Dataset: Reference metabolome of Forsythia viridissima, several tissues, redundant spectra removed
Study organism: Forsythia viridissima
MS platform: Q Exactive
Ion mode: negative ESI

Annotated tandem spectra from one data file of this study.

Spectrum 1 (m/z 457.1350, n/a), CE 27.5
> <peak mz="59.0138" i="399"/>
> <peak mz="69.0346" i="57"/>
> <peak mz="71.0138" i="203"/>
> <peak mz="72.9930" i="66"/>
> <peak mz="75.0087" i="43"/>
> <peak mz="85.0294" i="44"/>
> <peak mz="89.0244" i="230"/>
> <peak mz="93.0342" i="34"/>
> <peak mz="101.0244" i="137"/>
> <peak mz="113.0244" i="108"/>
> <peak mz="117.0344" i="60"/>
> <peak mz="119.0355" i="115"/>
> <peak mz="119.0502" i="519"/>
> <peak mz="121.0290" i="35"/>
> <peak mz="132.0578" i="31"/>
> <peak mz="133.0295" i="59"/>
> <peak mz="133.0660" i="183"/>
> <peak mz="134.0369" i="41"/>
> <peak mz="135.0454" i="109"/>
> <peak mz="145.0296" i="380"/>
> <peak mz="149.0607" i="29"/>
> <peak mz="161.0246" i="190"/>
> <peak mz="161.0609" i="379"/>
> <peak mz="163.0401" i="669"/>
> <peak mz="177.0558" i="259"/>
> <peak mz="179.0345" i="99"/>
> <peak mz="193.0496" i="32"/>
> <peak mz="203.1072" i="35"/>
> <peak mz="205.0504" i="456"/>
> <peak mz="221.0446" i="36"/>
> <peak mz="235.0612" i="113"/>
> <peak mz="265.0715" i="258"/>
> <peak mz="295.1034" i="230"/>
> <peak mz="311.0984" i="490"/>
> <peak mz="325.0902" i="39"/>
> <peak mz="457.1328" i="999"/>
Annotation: Unknown.

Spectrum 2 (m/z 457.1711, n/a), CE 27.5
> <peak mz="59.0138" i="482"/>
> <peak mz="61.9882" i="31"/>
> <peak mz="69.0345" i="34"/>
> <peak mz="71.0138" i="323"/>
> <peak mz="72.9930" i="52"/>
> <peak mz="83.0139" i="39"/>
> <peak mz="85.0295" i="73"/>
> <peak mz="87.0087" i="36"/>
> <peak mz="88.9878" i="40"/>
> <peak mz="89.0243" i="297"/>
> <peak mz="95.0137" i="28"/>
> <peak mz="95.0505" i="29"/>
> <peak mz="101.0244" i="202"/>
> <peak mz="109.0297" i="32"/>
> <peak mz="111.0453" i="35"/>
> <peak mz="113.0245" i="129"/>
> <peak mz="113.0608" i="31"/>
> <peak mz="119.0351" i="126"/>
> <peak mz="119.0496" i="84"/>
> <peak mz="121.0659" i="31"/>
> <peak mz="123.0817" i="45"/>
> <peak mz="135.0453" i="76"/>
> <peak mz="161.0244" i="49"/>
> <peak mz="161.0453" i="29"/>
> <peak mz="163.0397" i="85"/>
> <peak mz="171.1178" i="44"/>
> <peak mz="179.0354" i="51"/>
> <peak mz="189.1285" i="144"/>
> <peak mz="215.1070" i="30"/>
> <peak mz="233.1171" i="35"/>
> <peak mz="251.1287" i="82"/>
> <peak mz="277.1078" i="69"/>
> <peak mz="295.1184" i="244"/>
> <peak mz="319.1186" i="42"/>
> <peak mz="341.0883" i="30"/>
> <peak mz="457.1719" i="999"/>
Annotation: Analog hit: 8-Epi-kingsidic acid | CC1OC(=O)CC2C(C(=O)O)=COC(OC3OC(CO)C(O)C(O)C3O)C12 | [M-H]- | delta +68.0626 | +C5H8. (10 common, 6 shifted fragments) So [M-H]- of C21H30O11. The scaffold is a hypothesis.
Peak assignments: 457.1719 = C21H29O11- precursor; 295.1184 = C15H19O6-; 277.1078 = C15H17O5-; 251.1287 = C14H19O4-; 189.1285 = C13H17O-; 121.0659 = C8H9O-; 119.0351 = C4H7O4-; 113.0608 = C6H9O2-; 113.0245 = C5H5O3-; 101.0244 = C4H5O3-; 95.0505 = C6H7O-; 89.0243 = C3H5O3-; 85.0295 = C4H5O2-; 71.0138 = C3H3O2-; 69.0345 = C4H5O-; 59.0138 = C2H3O2-

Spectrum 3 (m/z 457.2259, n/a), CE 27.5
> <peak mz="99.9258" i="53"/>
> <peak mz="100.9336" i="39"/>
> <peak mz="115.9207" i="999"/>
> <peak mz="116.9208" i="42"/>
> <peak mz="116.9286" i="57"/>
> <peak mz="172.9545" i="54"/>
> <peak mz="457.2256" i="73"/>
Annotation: Not annotated.
